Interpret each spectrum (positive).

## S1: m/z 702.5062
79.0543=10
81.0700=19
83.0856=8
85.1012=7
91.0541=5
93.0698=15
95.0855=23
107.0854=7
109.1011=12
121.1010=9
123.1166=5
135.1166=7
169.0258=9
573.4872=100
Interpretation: Composition C38H73NO8P+; not identified further. Likely class: Glycerophospholipids. Eluted at 5.6 min.

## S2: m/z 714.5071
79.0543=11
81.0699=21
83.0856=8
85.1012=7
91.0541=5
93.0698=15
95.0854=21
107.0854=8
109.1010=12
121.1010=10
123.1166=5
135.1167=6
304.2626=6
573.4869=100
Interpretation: Assigned ions: 573.4869 C37H65O4+, 109.1010 C8H13+, 95.0854 C7H11+, 93.0698 C7H9+, 81.0699 C6H9+, 79.0543 C6H7+. Fragments are those of a phosphatidylethanolamine. Mass fits PE 34:3, C39H72NO8P, as [M+H]+. Sum composition; the individual chains are not resolved. Eluted at 5.4 min.

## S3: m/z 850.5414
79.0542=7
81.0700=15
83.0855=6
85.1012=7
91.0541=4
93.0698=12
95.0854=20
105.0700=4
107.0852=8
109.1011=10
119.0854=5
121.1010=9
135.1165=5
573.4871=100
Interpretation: Fragment formulas: 573.4871 C37H65O4+, 95.0854 C7H11+. [M+NH4]+ of PI 34:3, C43H77O13P (rule-based lipid annotation). Sum composition; the individual chains are not resolved. Eluted at 5.4 min.

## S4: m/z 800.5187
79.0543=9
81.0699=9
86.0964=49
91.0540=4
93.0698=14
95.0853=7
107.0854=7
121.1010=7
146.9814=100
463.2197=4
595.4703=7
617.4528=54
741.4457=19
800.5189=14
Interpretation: Fragments: 741.4457 C41H67NaO8P+, 146.9814 C2H5NaO4P+, 86.0964 C5H12N+. C44H76NNaO8P+; most likely C44H76NO8P as [M+Na]+. No structure assigned. Likely class: Glycerophospholipids. Eluted at 5.3 min.

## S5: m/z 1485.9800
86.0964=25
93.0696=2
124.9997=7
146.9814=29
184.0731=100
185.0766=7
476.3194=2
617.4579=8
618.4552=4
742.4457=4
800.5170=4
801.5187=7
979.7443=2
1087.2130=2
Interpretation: Not annotated. Eluted at 5.5 min.

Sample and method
Species: Cucumis melo and Bacillus subtilis
Instrument: Q Exactive
Preparation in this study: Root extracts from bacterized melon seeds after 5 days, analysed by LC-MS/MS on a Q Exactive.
Genotype: eps knockout
Material: seed root
Time: 5 days
Setting: root position: mitad
Data set: Bacterized roots 3
Keywords: bacterial interactions
